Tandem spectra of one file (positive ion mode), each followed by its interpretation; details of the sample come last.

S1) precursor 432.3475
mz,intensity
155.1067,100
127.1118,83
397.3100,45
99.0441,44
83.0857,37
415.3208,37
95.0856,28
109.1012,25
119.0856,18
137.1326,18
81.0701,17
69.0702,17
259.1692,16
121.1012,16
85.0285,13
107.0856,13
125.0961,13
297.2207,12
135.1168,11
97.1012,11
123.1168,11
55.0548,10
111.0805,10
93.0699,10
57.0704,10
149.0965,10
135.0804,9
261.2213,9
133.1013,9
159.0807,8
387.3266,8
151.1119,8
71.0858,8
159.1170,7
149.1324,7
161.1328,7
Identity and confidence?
Ion formula probably C27H46NO3+. Another ion of the same compound would help confirm this. Retention 338 s.
Peak formulas, by exact mass: 415.3208: C27H43O3+; 397.3100: C27H41O2+; 387.3266: C26H43O2+; 261.2213: C18H29O+; 259.1692: C17H23O2+; 161.1328: C12H17+; 159.1170: C12H15+; 159.0807: C11H11O+; 155.1067: C9H15O2+; 151.1119: C10H15O+; 149.1324: C11H17+; 149.0965: C10H13O+; 137.1326: C10H17+; 135.1168: C10H15+; 127.1118: C8H15O+; 123.1168: C9H15+; 119.0856: C9H11+; 111.0805: C7H11O+; 109.1012: C8H13+; 107.0856: C8H11+; 99.0441: C5H7O2+; 97.1012: C7H13+; 95.0856: C7H11+; 93.0699: C7H9+; 85.0285: C4H5O2+; 83.0857: C6H11+; 81.0701: C6H9+; 71.0858: C5H11+; 69.0702: C5H9+; 57.0704: C4H9+; 55.0548: C4H7+

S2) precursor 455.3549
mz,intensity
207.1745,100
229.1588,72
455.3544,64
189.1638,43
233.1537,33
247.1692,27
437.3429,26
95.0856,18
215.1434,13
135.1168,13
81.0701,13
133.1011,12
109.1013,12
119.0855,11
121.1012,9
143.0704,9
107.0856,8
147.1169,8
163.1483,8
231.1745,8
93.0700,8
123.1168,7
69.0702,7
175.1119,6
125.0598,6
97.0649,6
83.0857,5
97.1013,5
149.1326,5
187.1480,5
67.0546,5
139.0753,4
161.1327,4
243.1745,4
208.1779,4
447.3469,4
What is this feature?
The ion is C30H47O3+. Class: Prenol lipids. Retention 335 s.
Peak formulas, by exact mass: 455.3544: C30H47O3+ precursor; 437.3429: C30H45O2+; 247.1692: C16H23O2+; 243.1745: C17H23O+; 233.1537: C15H21O2+; 231.1745: C16H23O+; 229.1588: C16H21O+; 215.1434: C15H19O+; 207.1745: C14H23O+; 189.1638: C14H21+; 187.1480: C14H19+; 175.1119: C12H15O+; 163.1483: C12H19+; 161.1327: C12H17+; 149.1326: C11H17+; 147.1169: C11H15+; 143.0704: C7H11O3+; 139.0753: C8H11O2+; 135.1168: C10H15+; 125.0598: C7H9O2+; 123.1168: C9H15+; 119.0855: C9H11+; 109.1013: C8H13+; 107.0856: C8H11+; 97.1013: C7H13+; 97.0649: C6H9O+; 95.0856: C7H11+; 93.0700: C7H9+; 83.0857: C6H11+; 81.0701: C6H9+; 69.0702: C5H9+; 67.0546: C5H7+

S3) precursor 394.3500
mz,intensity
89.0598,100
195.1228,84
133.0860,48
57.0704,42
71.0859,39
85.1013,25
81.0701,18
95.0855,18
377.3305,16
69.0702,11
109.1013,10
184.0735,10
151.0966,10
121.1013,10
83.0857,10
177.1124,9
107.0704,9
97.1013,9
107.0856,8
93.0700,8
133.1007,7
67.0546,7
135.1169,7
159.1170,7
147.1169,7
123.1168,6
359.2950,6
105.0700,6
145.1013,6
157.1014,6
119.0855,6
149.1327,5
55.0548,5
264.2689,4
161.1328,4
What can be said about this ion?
Ion C21H48NO5+, likely [M+NH4]+ of C21H44O5; structure open. Class: Organooxygen compounds. Retention 333 s.
Peak formulas, by exact mass: 264.2689: C18H34N+; 195.1228: C8H19O5+; 161.1328: C12H17+; 159.1170: C12H15+; 151.0966: C6H15O4+; 149.1327: C11H17+; 147.1169: C11H15+; 145.1013: C11H13+; 135.1169: C10H15+; 123.1168: C9H15+; 119.0855: C9H11+; 109.1013: C8H13+; 107.0856: C8H11+; 107.0704: C4H11O3+; 105.0700: C8H9+; 97.1013: C7H13+; 95.0855: C7H11+; 93.0700: C7H9+; 85.1013: C6H13+; 83.0857: C6H11+; 81.0701: C6H9+; 71.0859: C5H11+; 69.0702: C5H9+; 67.0546: C5H7+; 57.0704: C4H9+; 55.0548: C4H7+
Candidates for C21H44O5 [M+NH4]+, with the chance of each: 30% 2-[2-[2-(2-tridecoxyethoxy)ethoxy]ethoxy]ethanol, CCCCCCCCCCCCCOCCOCCOCCOCCO; 5% 2-[2-[2-[2-(11-methyldodecoxy)ethoxy]ethoxy]ethoxy]ethanol, CC(C)CCCCCCCCCCOCCOCCOCCOCCO; 65% not listed

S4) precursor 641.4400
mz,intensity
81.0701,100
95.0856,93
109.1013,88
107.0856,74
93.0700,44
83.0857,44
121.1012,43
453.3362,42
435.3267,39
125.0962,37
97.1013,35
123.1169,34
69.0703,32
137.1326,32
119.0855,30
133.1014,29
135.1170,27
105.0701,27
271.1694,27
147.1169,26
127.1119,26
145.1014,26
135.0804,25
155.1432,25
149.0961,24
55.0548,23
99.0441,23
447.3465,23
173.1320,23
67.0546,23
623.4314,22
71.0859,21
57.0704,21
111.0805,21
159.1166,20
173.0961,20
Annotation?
Ion formula probably C39H61O7+. Another ion of the same compound would help confirm this. Retention 334 s.
Peak formulas, by exact mass: 623.4314: C39H59O6+; 453.3362: C30H45O3+; 447.3465: C28H47O4+; 435.3267: C30H43O2+; 271.1694: C18H23O2+; 173.1320: C13H17+; 173.0961: C12H13O+; 159.1166: C12H15+; 155.1432: C10H19O+; 149.0961: C10H13O+; 147.1169: C11H15+; 145.1014: C11H13+; 137.1326: C10H17+; 135.1170: C10H15+; 127.1119: C8H15O+; 123.1169: C9H15+; 119.0855: C9H11+; 111.0805: C7H11O+; 109.1013: C8H13+; 107.0856: C8H11+; 105.0701: C8H9+; 99.0441: C5H7O2+; 97.1013: C7H13+; 95.0856: C7H11+; 93.0700: C7H9+; 83.0857: C6H11+; 81.0701: C6H9+; 71.0859: C5H11+; 69.0703: C5H9+; 67.0546: C5H7+; 57.0704: C4H9+; 55.0548: C4H7+

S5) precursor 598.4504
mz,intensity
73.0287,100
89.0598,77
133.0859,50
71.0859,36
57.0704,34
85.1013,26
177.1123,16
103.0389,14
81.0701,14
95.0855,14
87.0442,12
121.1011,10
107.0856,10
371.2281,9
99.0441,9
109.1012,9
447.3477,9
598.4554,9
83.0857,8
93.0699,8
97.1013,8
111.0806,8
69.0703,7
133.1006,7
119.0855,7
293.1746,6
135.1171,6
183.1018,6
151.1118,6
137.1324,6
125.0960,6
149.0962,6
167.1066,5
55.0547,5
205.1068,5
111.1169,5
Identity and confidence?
Ion C30H64NO10+, likely [M+NH4]+ of C30H60O10; structure open. Class: Carboxylic acids and derivatives. Retention 338 s.
Peak formulas, by exact mass: 598.4554: C30H64NO10+ precursor; 371.2281: C16H35O9+; 293.1746: C17H25O4+; 205.1068: C9H17O5+; 183.1018: C10H15O3+; 177.1123: C8H17O4+; 167.1066: C10H15O2+; 151.1118: C10H15O+; 149.0962: C10H13O+; 137.1324: C10H17+; 135.1171: C10H15+; 119.0855: C9H11+; 111.1169: C8H15+; 111.0806: C7H11O+; 109.1012: C8H13+; 107.0856: C8H11+; 103.0389: C4H7O3+; 99.0441: C5H7O2+; 97.1013: C7H13+; 95.0855: C7H11+; 93.0699: C7H9+; 89.0598: C4H9O2+; 87.0442: C4H7O2+; 85.1013: C6H13+; 83.0857: C6H11+; 81.0701: C6H9+; 73.0287: C3H5O2+; 71.0859: C5H11+; 69.0703: C5H9+; 57.0704: C4H9+; 55.0547: C4H7+
Candidates for C30H60O10 [M+NH4]+, with the chance of each: 18% CCCCCCCCCCCCCOCCOCCOCCOCCOCCOCCOCCOCCOC=O (in silico); 4% CCCCCCCCCCCCCOCCOCCOCCOCCOCCOCCOCCOCCC(=O)O; 78% not listed

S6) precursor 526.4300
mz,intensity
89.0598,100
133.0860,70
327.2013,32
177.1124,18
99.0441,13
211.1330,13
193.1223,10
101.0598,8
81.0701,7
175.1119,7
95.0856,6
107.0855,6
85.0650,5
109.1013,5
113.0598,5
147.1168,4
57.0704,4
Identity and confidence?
Ion C27H60NO8+, likely [M+NH4]+ of C27H56O8; structure open. Class: Organooxygen compounds. Retention 334 s.
Peak formulas, by exact mass: 327.2013: C14H31O8+; 211.1330: C12H19O3+; 193.1223: C12H17O2+; 175.1119: C12H15O+; 147.1168: C11H15+; 113.0598: C6H9O2+; 109.1013: C8H13+; 107.0855: C8H11+; 101.0598: C5H9O2+; 99.0441: C5H7O2+; 95.0856: C7H11+; 85.0650: C5H9O+; 81.0701: C6H9+; 57.0704: C4H9+
Candidates for C27H56O8 [M+NH4]+, with the chance of each: 19% CCCCCCCCCCCCCOCCOCCOCCOCCOCCOCCOCCO; 10% CCCCCCCCCCCC(C)OCCOCCOCCOCCOCCOCCOCCO (in silico); 71% not listed

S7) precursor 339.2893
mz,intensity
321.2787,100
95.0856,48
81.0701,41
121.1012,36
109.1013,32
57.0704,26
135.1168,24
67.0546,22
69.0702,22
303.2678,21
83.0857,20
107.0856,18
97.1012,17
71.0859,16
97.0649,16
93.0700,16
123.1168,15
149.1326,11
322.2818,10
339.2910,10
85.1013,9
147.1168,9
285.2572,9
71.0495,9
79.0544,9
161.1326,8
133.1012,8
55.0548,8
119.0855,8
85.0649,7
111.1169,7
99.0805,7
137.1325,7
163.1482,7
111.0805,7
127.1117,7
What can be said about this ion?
The ion is C21H39O3+. Class: Fatty Acyls. Retention 338 s.
Peak formulas, by exact mass: 339.2910: C21H39O3+ precursor; 321.2787: C21H37O2+; 303.2678: C21H35O+; 285.2572: C21H33+; 163.1482: C12H19+; 161.1326: C12H17+; 149.1326: C11H17+; 147.1168: C11H15+; 137.1325: C10H17+; 135.1168: C10H15+; 127.1117: C8H15O+; 123.1168: C9H15+; 119.0855: C9H11+; 111.1169: C8H15+; 111.0805: C7H11O+; 109.1013: C8H13+; 107.0856: C8H11+; 99.0805: C6H11O+; 97.1012: C7H13+; 97.0649: C6H9O+; 95.0856: C7H11+; 93.0700: C7H9+; 85.1013: C6H13+; 85.0649: C5H9O+; 83.0857: C6H11+; 81.0701: C6H9+; 79.0544: C6H7+; 71.0859: C5H11+; 71.0495: C4H7O+; 69.0702: C5H9+; 67.0546: C5H7+; 57.0704: C4H9+; 55.0548: C4H7+

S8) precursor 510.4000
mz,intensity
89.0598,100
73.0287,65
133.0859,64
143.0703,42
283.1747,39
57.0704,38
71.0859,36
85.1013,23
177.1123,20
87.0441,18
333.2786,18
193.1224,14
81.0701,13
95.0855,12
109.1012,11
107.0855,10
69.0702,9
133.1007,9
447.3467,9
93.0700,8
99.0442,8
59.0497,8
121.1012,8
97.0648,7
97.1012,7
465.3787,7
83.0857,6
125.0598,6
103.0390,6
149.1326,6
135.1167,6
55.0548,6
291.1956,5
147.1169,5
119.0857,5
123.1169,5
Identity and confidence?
Ion C26H56NO8+, likely [M+NH4]+ of C26H52O8; structure open. Retention 341 s.
Peak formulas, by exact mass: 465.3787: C25H53O7+; 283.1747: C12H27O7+; 193.1224: C12H17O2+; 177.1123: C8H17O4+; 149.1326: C11H17+; 147.1169: C11H15+; 143.0703: C7H11O3+; 135.1167: C10H15+; 125.0598: C7H9O2+; 123.1169: C9H15+; 119.0857: C9H11+; 109.1012: C8H13+; 107.0855: C8H11+; 103.0390: C4H7O3+; 99.0442: C5H7O2+; 97.1012: C7H13+; 97.0648: C6H9O+; 95.0855: C7H11+; 93.0700: C7H9+; 89.0598: C4H9O2+; 87.0441: C4H7O2+; 85.1013: C6H13+; 83.0857: C6H11+; 81.0701: C6H9+; 73.0287: C3H5O2+; 71.0859: C5H11+; 69.0702: C5H9+; 59.0497: C3H7O+; 57.0704: C4H9+; 55.0548: C4H7+
Candidates for C26H52O8 [M+NH4]+, with the chance of each: 35% CCCCCCCCCCCCCC(=O)OCCOCCOCCOCCOCCOCCO; 6% CCCCCCCCCCCCCOCCOCCOCCOCCOCCOCCC(=O)O; 59% not listed

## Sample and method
Organism or sample type: Homo sapiens
Instrument: Q Exactive
Preparation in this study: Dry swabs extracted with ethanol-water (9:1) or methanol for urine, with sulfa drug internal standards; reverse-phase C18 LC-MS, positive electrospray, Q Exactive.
Method: C18 positive ESI, Q Exactive
Clinical group: healthy
Material: oral cavity
Extract: ethanol-water (9:1)
Title: Amerindians UrbanizationGradient
